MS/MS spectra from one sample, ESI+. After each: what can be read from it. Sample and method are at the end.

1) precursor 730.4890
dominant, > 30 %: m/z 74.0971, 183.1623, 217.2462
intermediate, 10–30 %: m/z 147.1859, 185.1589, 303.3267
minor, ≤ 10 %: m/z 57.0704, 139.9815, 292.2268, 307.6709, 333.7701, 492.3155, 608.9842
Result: Not annotated. Observed at 7.9 min.

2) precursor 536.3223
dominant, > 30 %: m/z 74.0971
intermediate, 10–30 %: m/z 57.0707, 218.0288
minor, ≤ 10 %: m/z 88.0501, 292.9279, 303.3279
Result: Unknown. Observed at 7.9 min.

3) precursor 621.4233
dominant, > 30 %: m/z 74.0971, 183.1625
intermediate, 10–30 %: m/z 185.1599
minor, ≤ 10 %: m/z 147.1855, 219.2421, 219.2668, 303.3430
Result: No annotation. Observed at 8.1 min.

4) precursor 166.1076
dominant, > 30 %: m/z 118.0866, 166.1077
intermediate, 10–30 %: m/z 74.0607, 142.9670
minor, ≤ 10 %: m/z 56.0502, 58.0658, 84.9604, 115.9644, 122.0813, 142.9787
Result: Ion formula C6H16NO4+; adduct and structure open. Observed at 8.4 min.
Fragment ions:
  56.0502 C3H6N+
  58.0658 C3H8N+
  74.0607 C3H8NO+
  118.0866 C5H12NO2+
  122.0813 C4H12NO3+
  166.1077 precursor
Candidates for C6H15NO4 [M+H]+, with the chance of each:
  2-hydroxy-N,N-bis(2-hydroxyethyl)ethanamine oxide, [O-][N+](CCO)(CCO)CCO, p=0.48
  none of these, p=0.52

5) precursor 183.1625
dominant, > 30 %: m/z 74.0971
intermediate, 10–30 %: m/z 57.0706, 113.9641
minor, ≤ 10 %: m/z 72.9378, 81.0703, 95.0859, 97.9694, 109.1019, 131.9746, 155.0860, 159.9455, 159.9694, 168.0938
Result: Unknown. Observed at 8.5 min.

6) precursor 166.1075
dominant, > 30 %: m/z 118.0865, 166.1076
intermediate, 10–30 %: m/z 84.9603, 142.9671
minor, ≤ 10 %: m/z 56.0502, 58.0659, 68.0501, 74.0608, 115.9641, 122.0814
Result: Ion formula C6H16NO4+; adduct and structure open. Observed at 8.5 min.
Fragment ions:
  56.0502 C3H6N+
  58.0659 C3H8N+
  68.0501 C4H6N+
  74.0608 C3H8NO+
  118.0865 C5H12NO2+
  122.0814 C4H12NO3+
  166.1076 precursor
Candidates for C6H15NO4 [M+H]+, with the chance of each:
  2-hydroxy-N,N-bis(2-hydroxyethyl)ethanamine oxide, [O-][N+](CCO)(CCO)CCO, p=0.48
  none of these, p=0.52

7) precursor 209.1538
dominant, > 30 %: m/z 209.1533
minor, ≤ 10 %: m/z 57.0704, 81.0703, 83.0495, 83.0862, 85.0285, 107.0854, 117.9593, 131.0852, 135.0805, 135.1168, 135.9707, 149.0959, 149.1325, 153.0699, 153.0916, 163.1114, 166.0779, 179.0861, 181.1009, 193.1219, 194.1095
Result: Ion formula C13H21O2+; adduct and structure open. Observed at 8.5 min.
Fragment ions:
  57.0704 C4H9+
  81.0703 C6H9+
  83.0495 C5H7O+
  83.0862 C6H11+
  85.0285 C4H5O2+
  107.0854 C8H11+
  131.0852 C10H11+
  135.0805 C9H11O+
  135.1168 C10H15+
  149.0959 C10H13O+
  149.1325 C11H17+
  153.0916 C9H13O2+
  163.1114 C11H15O+
  193.1219 C12H17O2+
  209.1533 precursor

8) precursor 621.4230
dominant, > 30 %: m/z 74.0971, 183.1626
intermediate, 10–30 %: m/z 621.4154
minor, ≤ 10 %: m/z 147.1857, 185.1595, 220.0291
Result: No annotation. Observed at 8.6 min.

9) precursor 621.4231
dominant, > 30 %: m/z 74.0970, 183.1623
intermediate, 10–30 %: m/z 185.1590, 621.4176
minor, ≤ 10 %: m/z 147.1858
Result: Unknown. Observed at 8.7 min.

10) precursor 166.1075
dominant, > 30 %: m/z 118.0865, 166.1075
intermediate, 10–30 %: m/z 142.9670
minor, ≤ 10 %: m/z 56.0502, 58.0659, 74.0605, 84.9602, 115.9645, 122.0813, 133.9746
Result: Ion formula C6H16NO4+; adduct and structure open. Observed at 8.7 min.
Fragment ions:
  56.0502 C3H6N+
  58.0659 C3H8N+
  74.0605 C3H8NO+
  118.0865 C5H12NO2+
  122.0813 C4H12NO3+
  166.1075 precursor
Candidates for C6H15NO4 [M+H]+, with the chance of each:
  2-hydroxy-N,N-bis(2-hydroxyethyl)ethanamine oxide, [O-][N+](CCO)(CCO)CCO, p=0.48
  none of these, p=0.52

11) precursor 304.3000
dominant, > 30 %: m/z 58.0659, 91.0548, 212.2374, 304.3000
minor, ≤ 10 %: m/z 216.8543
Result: Benzododecinium, CCCCCCCCCCCC[N+](C)(C)Cc1ccccc1 or a close isomer (C21H38N, [M]+). Likely class: Benzene and substituted derivatives. Observed at 8.8 min.
Fragment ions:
  58.0659 C3H8N+
  91.0548 C7H7+
  212.2374 C14H30N+
  304.3000 precursor
Candidates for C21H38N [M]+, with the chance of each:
  Benzododecinium, CCCCCCCCCCCC[N+](C)(C)Cc1ccccc1, p=0.97
  none of these, p=0.03

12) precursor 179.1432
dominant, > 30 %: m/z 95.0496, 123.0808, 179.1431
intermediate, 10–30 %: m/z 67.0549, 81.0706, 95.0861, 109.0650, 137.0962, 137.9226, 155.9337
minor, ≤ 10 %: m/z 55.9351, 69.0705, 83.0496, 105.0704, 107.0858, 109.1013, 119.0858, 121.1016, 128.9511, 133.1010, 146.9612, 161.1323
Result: Ion formula C12H19O+; adduct and structure open. Observed at 8.8 min.
Fragment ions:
  67.0549 C5H7+
  69.0705 C5H9+
  81.0706 C6H9+
  83.0496 C5H7O+
  95.0496 C6H7O+
  95.0861 C7H11+
  105.0704 C8H9+
  107.0858 C8H11+
  109.0650 C7H9O+
  109.1013 C8H13+
  119.0858 C9H11+
  121.1016 C9H13+
  123.0808 C8H11O+
  133.1010 C10H13+
  137.0962 C9H13O+
  161.1323 C12H17+
  179.1431 precursor

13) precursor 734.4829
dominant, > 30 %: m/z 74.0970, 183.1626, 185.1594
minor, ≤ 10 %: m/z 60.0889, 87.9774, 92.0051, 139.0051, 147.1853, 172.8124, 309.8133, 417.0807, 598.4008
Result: Unknown. Observed at 8.9 min.

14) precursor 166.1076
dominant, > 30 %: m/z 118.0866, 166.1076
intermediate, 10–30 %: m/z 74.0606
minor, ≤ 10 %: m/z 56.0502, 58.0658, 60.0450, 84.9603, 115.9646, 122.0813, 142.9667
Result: Ion formula C6H16NO4+; adduct and structure open. Observed at 8.9 min.
Fragment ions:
  56.0502 C3H6N+
  58.0658 C3H8N+
  74.0606 C3H8NO+
  118.0866 C5H12NO2+
  122.0813 C4H12NO3+
  166.1076 precursor
Candidates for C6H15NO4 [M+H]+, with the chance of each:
  2-hydroxy-N,N-bis(2-hydroxyethyl)ethanamine oxide, [O-][N+](CCO)(CCO)CCO, p=0.48
  none of these, p=0.52

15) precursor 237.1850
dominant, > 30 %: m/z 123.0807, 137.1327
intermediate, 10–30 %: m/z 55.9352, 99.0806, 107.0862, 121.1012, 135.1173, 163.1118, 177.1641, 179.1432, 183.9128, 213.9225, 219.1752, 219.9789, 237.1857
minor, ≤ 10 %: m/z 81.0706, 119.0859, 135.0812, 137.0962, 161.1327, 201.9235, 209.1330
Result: Ion formula C15H25O2+; adduct and structure open. Observed at 8.9 min.
Fragment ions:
  81.0706 C6H9+
  99.0806 C6H11O+
  107.0862 C8H11+
  119.0859 C9H11+
  121.1012 C9H13+
  123.0807 C8H11O+
  135.0812 C9H11O+
  135.1173 C10H15+
  137.0962 C9H13O+
  137.1327 C10H17+
  161.1327 C12H17+
  163.1118 C11H15O+
  177.1641 C13H21+
  179.1432 C12H19O+
  219.1752 C15H23O+
  237.1857 precursor

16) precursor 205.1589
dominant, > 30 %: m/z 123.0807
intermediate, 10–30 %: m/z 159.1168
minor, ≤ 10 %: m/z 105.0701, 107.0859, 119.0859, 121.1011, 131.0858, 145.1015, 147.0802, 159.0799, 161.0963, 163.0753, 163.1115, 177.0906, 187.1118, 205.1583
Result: Ion formula C14H21O+; adduct and structure open. Observed at 8.9 min.
Fragment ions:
  107.0859 C8H11+
  123.0807 C8H11O+
  145.1015 C11H13+
  159.1168 C12H15+
  163.1115 C11H15O+
  205.1583 precursor

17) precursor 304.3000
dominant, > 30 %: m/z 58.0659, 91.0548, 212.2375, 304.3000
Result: Benzododecinium, CCCCCCCCCCCC[N+](C)(C)Cc1ccccc1 or a close isomer (C21H38N, [M]+). Likely class: Benzene and substituted derivatives. Observed at 9.0 min.
Fragment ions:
  58.0659 C3H8N+
  91.0548 C7H7+
  212.2375 C14H30N+
  304.3000 precursor
Candidates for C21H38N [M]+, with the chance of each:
  Benzododecinium, CCCCCCCCCCCC[N+](C)(C)Cc1ccccc1, p=0.97
  none of these, p=0.03

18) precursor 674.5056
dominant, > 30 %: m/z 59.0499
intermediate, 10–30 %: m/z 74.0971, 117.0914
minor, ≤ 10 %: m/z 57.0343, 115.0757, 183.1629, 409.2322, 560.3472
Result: Ion formula C33H72NO12+; adduct and structure open. Likely class: Organooxygen compounds. Observed at 9.0 min.
Fragment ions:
  57.0343 C3H5O+
  59.0499 C3H7O+
  117.0914 C6H13O2+

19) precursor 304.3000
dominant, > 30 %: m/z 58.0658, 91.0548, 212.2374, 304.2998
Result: Benzododecinium, CCCCCCCCCCCC[N+](C)(C)Cc1ccccc1 or a close isomer (C21H38N, [M]+). Likely class: Benzene and substituted derivatives. Observed at 9.0 min.
Fragment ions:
  58.0658 C3H8N+
  91.0548 C7H7+
  212.2374 C14H30N+
  304.2998 precursor
Candidates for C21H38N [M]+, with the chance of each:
  Benzododecinium, CCCCCCCCCCCC[N+](C)(C)Cc1ccccc1, p=0.97
  none of these, p=0.03

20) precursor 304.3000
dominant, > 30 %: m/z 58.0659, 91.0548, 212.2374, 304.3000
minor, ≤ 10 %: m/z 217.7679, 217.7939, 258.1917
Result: Ion formula C21H38N+; adduct and structure open. Likely class: Benzene and substituted derivatives. Observed at 9.1 min.
Fragment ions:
  58.0659 C3H8N+
  91.0548 C7H7+
  212.2374 C14H30N+
  304.3000 precursor

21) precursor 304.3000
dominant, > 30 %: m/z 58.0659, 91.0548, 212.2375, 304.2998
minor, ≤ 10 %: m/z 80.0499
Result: Benzododecinium, CCCCCCCCCCCC[N+](C)(C)Cc1ccccc1 or a close isomer (C21H38N, [M]+). Likely class: Benzene and substituted derivatives. Observed at 9.2 min.
Fragment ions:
  58.0659 C3H8N+
  91.0548 C7H7+
  212.2375 C14H30N+
  304.2998 precursor
Candidates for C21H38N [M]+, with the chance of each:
  Benzododecinium, CCCCCCCCCCCC[N+](C)(C)Cc1ccccc1, p=0.97
  none of these, p=0.03

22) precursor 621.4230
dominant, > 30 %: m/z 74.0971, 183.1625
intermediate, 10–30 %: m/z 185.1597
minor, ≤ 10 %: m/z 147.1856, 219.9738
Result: Unassigned. Observed at 9.3 min.

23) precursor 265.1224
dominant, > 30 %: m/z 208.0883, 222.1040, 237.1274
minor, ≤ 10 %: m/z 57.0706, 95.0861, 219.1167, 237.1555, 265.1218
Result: Ion formula C18H17O2+; adduct and structure open. Observed at 9.3 min.
Fragment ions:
  57.0706 C4H9+
  208.0883 C15H12O+•
  222.1040 C16H14O+•
  237.1274 C17H17O+
  265.1218 precursor

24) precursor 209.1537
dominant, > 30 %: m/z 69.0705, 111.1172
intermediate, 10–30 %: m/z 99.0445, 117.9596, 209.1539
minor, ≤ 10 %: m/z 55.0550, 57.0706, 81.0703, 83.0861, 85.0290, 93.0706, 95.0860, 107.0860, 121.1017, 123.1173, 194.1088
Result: Ion formula C13H21O2+; adduct and structure open. Observed at 9.3 min.
Fragment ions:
  55.0550 C4H7+
  57.0706 C4H9+
  69.0705 C5H9+
  85.0290 C4H5O2+
  99.0445 C5H7O2+
  107.0860 C8H11+
  111.1172 C8H15+
  121.1017 C9H13+
  209.1539 precursor

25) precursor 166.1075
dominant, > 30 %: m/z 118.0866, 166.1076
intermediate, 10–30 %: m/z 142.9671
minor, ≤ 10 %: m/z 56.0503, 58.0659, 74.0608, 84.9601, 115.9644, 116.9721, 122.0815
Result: Ion formula C6H16NO4+; adduct and structure open. Observed at 9.3 min.
Fragment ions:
  56.0503 C3H6N+
  58.0659 C3H8N+
  74.0608 C3H8NO+
  118.0866 C5H12NO2+
  122.0815 C4H12NO3+
  166.1076 precursor
Candidates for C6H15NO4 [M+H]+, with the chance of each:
  2-hydroxy-N,N-bis(2-hydroxyethyl)ethanamine oxide, [O-][N+](CCO)(CCO)CCO, p=0.48
  none of these, p=0.52

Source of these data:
Source given for the study: environmental samples
Acquired on: Q Exactive HF
Preparation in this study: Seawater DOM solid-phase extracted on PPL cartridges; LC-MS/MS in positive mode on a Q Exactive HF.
Setting: ocean cast 12
Material: seawater dissolved organic matter
Method: LC-MS/MS positive mode, Q Exactive HF
Extract: PPL solid-phase extraction
Dataset: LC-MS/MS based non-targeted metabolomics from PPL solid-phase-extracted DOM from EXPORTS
Tags: DOM, LC-MS/MS
MassIVE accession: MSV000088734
